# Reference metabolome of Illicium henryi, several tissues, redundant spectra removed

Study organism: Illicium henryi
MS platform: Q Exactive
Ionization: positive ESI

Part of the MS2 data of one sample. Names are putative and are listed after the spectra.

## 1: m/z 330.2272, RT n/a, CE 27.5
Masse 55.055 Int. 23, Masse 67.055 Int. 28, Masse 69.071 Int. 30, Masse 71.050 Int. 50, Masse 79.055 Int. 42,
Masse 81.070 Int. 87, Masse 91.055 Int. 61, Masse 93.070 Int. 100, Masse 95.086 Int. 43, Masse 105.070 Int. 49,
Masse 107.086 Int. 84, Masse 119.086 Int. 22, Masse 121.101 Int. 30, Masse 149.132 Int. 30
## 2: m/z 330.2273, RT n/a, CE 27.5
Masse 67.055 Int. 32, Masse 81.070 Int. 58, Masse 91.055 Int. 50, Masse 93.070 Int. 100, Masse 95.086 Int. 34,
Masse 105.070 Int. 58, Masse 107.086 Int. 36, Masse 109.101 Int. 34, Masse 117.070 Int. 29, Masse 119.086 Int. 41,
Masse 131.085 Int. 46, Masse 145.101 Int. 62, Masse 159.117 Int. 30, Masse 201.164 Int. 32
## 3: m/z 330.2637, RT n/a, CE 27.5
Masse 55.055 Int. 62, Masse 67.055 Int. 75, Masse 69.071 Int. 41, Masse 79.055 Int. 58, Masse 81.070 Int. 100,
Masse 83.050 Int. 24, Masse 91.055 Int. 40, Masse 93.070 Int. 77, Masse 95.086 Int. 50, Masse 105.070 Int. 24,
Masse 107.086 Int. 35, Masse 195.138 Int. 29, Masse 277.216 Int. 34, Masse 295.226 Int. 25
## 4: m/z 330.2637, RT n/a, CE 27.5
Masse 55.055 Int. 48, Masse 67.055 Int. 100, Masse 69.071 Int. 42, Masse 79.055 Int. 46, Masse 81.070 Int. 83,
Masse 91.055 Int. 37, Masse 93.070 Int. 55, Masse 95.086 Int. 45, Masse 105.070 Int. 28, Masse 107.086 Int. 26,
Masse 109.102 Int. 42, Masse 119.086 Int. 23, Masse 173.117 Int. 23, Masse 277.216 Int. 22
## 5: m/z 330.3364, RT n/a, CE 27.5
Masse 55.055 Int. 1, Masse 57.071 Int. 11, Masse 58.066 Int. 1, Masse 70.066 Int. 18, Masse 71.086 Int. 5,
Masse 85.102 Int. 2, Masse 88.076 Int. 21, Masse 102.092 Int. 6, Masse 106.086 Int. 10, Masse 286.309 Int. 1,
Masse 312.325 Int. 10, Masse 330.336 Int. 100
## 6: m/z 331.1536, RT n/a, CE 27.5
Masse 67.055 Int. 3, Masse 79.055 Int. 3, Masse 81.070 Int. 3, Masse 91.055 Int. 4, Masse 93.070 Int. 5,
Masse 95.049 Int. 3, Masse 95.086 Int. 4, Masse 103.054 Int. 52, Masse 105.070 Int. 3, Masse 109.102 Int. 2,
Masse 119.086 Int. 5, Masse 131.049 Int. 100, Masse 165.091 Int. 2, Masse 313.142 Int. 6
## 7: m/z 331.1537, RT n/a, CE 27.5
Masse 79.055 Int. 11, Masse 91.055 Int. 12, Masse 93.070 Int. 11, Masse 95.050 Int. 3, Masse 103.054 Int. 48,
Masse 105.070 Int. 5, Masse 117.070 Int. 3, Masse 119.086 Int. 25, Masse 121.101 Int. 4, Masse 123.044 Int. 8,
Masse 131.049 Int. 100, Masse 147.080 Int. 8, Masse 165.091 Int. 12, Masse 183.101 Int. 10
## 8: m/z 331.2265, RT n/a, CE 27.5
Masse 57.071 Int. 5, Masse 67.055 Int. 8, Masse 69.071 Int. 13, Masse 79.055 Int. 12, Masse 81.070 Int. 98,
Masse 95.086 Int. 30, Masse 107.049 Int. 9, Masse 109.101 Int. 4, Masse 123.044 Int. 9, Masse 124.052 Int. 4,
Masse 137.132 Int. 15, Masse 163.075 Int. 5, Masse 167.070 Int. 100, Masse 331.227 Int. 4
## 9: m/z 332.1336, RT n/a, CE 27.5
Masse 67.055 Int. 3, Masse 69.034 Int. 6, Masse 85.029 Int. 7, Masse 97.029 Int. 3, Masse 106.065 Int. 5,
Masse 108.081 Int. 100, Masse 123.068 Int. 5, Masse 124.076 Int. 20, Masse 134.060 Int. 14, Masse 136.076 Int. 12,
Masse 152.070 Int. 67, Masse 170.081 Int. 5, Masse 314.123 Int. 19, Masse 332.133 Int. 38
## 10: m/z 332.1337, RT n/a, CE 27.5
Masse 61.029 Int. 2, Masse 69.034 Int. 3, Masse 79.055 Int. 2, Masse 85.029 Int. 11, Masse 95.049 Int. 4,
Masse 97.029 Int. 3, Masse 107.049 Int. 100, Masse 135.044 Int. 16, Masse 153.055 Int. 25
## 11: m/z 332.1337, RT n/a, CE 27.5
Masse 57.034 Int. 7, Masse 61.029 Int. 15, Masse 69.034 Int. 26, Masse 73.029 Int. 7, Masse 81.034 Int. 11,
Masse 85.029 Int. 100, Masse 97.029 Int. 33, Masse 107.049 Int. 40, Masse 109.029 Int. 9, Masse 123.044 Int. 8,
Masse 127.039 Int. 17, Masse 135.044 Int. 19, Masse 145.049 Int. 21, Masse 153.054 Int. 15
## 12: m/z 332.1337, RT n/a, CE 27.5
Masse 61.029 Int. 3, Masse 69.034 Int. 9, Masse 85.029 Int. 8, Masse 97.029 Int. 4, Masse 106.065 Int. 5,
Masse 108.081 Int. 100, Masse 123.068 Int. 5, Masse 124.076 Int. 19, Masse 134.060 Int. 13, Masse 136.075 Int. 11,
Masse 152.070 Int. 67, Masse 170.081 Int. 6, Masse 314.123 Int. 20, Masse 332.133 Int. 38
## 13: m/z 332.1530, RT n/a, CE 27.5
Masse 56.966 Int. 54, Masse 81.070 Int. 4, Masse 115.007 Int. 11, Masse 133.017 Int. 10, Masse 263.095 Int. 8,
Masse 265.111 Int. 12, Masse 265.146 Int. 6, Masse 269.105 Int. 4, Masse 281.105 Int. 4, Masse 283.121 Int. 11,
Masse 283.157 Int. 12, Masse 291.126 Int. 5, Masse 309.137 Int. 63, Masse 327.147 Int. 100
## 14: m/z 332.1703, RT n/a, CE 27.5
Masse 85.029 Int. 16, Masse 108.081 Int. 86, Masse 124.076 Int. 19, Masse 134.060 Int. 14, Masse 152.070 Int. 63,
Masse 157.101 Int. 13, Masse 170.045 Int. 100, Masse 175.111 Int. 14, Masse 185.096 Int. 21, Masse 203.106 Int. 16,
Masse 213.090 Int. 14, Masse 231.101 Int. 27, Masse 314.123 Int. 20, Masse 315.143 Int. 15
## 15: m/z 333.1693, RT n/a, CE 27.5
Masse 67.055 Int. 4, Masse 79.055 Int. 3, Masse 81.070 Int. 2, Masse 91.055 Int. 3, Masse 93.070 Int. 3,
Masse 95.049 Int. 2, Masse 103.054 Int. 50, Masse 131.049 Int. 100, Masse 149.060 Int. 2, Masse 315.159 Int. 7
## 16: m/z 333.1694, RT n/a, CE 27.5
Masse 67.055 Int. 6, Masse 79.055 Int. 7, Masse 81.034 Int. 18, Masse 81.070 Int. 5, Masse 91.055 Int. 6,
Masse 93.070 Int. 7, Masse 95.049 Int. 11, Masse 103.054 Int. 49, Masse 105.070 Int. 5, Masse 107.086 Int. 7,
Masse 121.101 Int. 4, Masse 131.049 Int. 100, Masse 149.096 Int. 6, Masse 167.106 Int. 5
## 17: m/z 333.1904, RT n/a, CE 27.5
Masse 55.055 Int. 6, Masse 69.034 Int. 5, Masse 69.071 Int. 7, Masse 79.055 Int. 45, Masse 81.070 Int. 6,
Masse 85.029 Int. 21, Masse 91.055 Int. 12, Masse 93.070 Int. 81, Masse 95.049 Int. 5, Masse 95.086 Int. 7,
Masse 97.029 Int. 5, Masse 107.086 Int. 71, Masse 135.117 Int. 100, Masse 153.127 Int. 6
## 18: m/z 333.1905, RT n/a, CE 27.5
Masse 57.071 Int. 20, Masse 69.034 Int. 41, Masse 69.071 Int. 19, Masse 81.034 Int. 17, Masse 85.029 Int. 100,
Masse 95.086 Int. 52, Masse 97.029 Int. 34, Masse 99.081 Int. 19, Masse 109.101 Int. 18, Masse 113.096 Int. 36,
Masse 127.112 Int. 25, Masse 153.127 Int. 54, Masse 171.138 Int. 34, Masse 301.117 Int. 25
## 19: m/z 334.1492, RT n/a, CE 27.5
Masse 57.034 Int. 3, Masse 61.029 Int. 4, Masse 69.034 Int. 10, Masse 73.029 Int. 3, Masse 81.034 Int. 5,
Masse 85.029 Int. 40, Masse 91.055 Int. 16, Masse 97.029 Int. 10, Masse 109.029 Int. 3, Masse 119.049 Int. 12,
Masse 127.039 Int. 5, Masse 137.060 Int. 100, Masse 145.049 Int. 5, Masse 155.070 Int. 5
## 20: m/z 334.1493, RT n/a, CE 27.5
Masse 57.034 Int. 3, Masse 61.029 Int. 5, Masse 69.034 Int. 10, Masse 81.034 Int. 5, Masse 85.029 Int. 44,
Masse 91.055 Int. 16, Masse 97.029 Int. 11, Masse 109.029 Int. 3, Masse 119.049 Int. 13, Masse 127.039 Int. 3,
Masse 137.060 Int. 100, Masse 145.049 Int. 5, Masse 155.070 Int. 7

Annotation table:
1 (330.2272): Ion C17H32NO5+, likely [M+NH4]+ of C17H28O5; structure open.
Fragment ions: 149.132 C11H17+; 121.101 C9H13+; 119.086 C9H11+; 107.086 C8H11+; 105.070 C8H9+; 95.086 C7H11+; 93.070 C7H9+; 91.055 C7H7+; 81.070 C6H9+; 79.055 C6H7+; 71.050 C4H7O+; 69.071 C5H9+; 67.055 C5H7+; 55.055 C4H7+
2 (330.2273): Ion C17H32NO5+, likely [M+NH4]+ of C17H28O5; structure open.
Fragment ions: 201.164 C15H21+; 159.117 C12H15+; 145.101 C11H13+; 131.085 C10H11+; 119.086 C9H11+; 117.070 C9H9+; 109.101 C8H13+; 107.086 C8H11+; 105.070 C8H9+; 95.086 C7H11+; 93.070 C7H9+; 91.055 C7H7+; 81.070 C6H9+; 67.055 C5H7+
3 (330.2637): Ion C18H36NO4+, likely [M+NH4]+ of C18H32O4; structure open.
Fragment ions: 295.226 C18H31O3+; 107.086 C8H11+; 105.070 C8H9+; 95.086 C7H11+; 93.070 C7H9+; 91.055 C7H7+; 83.050 C5H7O+; 81.070 C6H9+; 79.055 C6H7+; 69.071 C5H9+; 67.055 C5H7+; 55.055 C4H7+
4 (330.2637): Ion C18H36NO4+, likely [M+NH4]+ of C18H32O4; structure open.
Fragment ions: 173.117 C9H17O3+; 119.086 C9H11+; 109.102 C8H13+; 107.086 C8H11+; 105.070 C8H9+; 95.086 C7H11+; 93.070 C7H9+; 91.055 C7H7+; 81.070 C6H9+; 79.055 C6H7+; 69.071 C5H9+; 67.055 C5H7+; 55.055 C4H7+
5 (330.3364): The ion is C20H44NO2+.
Fragment ions: 330.336 C20H44NO2+ precursor; 85.102 C6H13+; 71.086 C5H11+; 57.071 C4H9+
6 (331.1536): Ion C19H23O5+, likely [M+H]+ of C19H22O5; structure open.
Fragment ions: 131.049 C9H7O+; 119.086 C9H11+; 103.054 C8H7+; 93.070 C7H9+; 91.055 C7H7+
7 (331.1537): The ion is C19H23O5+.
Fragment ions: 183.101 C10H15O3+; 165.091 C10H13O2+; 147.080 C10H11O+; 131.049 C9H7O+; 123.044 C7H7O2+; 121.101 C9H13+; 119.086 C9H11+; 105.070 C8H9+; 103.054 C8H7+; 93.070 C7H9+; 91.055 C7H7+; 79.055 C6H7+
8 (331.2265): The ion is C21H31O3+.
Fragment ions: 331.227 C21H31O3+ precursor; 167.070 C9H11O3+; 163.075 C10H11O2+; 137.132 C10H17+; 123.044 C7H7O2+; 107.049 C7H7O+; 95.086 C7H11+; 81.070 C6H9+; 79.055 C6H7+; 69.071 C5H9+; 67.055 C5H7+; 57.071 C4H9+
9 (332.1336): The ion is C14H22NO8+.
Fragment ions: 332.133 C14H22NO8+ precursor; 314.123 C14H20NO7+; 170.081 C8H12NO3+; 152.070 C8H10NO2+; 136.076 C8H10NO+; 134.060 C8H8NO+; 124.076 C7H10NO+; 108.081 C7H10N+; 106.065 C7H8N+; 85.029 C4H5O2+; 69.034 C4H5O+
10 (332.1337): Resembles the [M+NH4]+ spectrum of 3-[4-[(2S,3R,4S,5S,6R)-3,4,5-trihydroxy-6-(hydroxymethyl)oxan-2-yl]oxyphenyl]prop-2-enoic acid (O=C(O)C=Cc1ccc(OC2OC(CO)C(O)C(O)C2O)cc1, m/z 344.1340); the precursor differs by -C. 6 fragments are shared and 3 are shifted. That gives C14H18O8 ([M+NH4]+). The formula is firmer than the structure.
Fragment ions: 135.044 C8H7O2+; 107.049 C7H7O+; 97.029 C5H5O2+; 95.049 C6H7O+; 85.029 C4H5O2+; 79.055 C6H7+; 69.034 C4H5O+; 61.029 C2H5O2+
11 (332.1337): Level 3: related to the [M+NH4]+ ion of 2-[4-(2-hydroxyethyl)phenoxy]-6-(hydroxymethyl)oxane-3,4,5-triol, OCCc1ccc(OC2OC(CO)C(O)C(O)C2O)cc1, with +O -H2 (+13.9793 Da). (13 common, 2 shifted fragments) Ion C14H22NO8+, neutral C14H18O8. Suggests CH2 oxidized to a carbonyl. The formula is firmer than the structure.
Fragment ions: 135.044 C8H7O2+; 127.039 C6H7O3+; 109.029 C6H5O2+; 107.049 C7H7O+; 97.029 C5H5O2+; 85.029 C4H5O2+; 81.034 C5H5O+; 73.029 C3H5O2+; 69.034 C4H5O+; 61.029 C2H5O2+; 57.034 C3H5O+
12 (332.1337): The ion is C14H22NO8+. Likely class: Pyridines and derivatives.
Fragment ions: 332.133 C14H22NO8+ precursor; 314.123 C14H20NO7+; 170.081 C8H12NO3+; 152.070 C8H10NO2+; 136.075 C8H10NO+; 134.060 C8H8NO+; 124.076 C7H10NO+; 108.081 C7H10N+; 106.065 C7H8N+; 85.029 C4H5O2+; 69.034 C4H5O+
13 (332.1530): Unassigned.
14 (332.1703): The ion is C15H26NO7+.
Fragment ions: 315.143 C15H23O7+; 231.101 C14H15O3+; 203.106 C13H15O2+; 185.096 C13H13O+; 175.111 C12H15O+; 170.045 C7H8NO4+; 157.101 C12H13+; 152.070 C8H10NO2+; 134.060 C8H8NO+; 124.076 C7H10NO+; 108.081 C7H10N+; 85.029 C4H5O2+
15 (333.1693): The ion is C19H25O5+.
Fragment ions: 315.159 C19H23O4+; 131.049 C9H7O+; 103.054 C8H7+; 67.055 C5H7+
16 (333.1694): Ion C19H25O5+, likely [M+H]+ of C19H24O5; structure open.
Fragment ions: 167.106 C10H15O2+; 149.096 C10H13O+; 131.049 C9H7O+; 121.101 C9H13+; 107.086 C8H11+; 105.070 C8H9+; 103.054 C8H7+; 95.049 C6H7O+; 93.070 C7H9+; 91.055 C7H7+; 81.070 C6H9+; 81.034 C5H5O+; 79.055 C6H7+; 67.055 C5H7+
17 (333.1904): Ion C16H29O7+, likely [M+H]+ of C16H28O7; structure open.
Fragment ions: 153.127 C10H17O+; 135.117 C10H15+; 107.086 C8H11+; 97.029 C5H5O2+; 95.086 C7H11+; 95.049 C6H7O+; 93.070 C7H9+; 91.055 C7H7+; 85.029 C4H5O2+; 81.070 C6H9+; 79.055 C6H7+; 69.071 C5H9+; 69.034 C4H5O+; 55.055 C4H7+
18 (333.1905): The ion is C16H29O7+.
Fragment ions: 171.138 C10H19O2+; 153.127 C10H17O+; 127.112 C8H15O+; 113.096 C7H13O+; 109.101 C8H13+; 99.081 C6H11O+; 97.029 C5H5O2+; 95.086 C7H11+; 85.029 C4H5O2+; 81.034 C5H5O+; 69.071 C5H9+; 69.034 C4H5O+; 57.071 C4H9+
19 (334.1492): Ion C14H24NO8+, likely [M+NH4]+ of C14H20O8; structure open.
Fragment ions: 155.070 C8H11O3+; 145.049 C6H9O4+; 137.060 C8H9O2+; 127.039 C6H7O3+; 119.049 C8H7O+; 97.029 C5H5O2+; 91.055 C7H7+; 85.029 C4H5O2+; 81.034 C5H5O+; 69.034 C4H5O+; 61.029 C2H5O2+
Candidates for C14H20O8 [M+NH4]+, with the chance of each: 2-Hydroxy-4-(2-hydroxyethyl)phenyl-beta-D-glucopyranoside, OCCc1ccc(OC2OC(CO)C(O)C(O)C2O)c(O)c1 0.20; Cimidahurinine, OCCc1ccc(O)c(OC2OC(CO)C(O)C(O)C2O)c1 0.09; other 0.71
20 (334.1493): Ion C14H24NO8+, likely [M+NH4]+ of C14H20O8; structure open.
Fragment ions: 155.070 C8H11O3+; 145.049 C6H9O4+; 137.060 C8H9O2+; 119.049 C8H7O+; 97.029 C5H5O2+; 91.055 C7H7+; 85.029 C4H5O2+; 81.034 C5H5O+; 69.034 C4H5O+; 61.029 C2H5O2+
Candidates for C14H20O8 [M+NH4]+, with the chance of each: 2-Hydroxy-4-(2-hydroxyethyl)phenyl-beta-D-glucopyranoside, OCCc1ccc(OC2OC(CO)C(O)C(O)C2O)c(O)c1 0.20; Cimidahurinine, OCCc1ccc(O)c(OC2OC(CO)C(O)C(O)C2O)c1 0.09; other 0.71
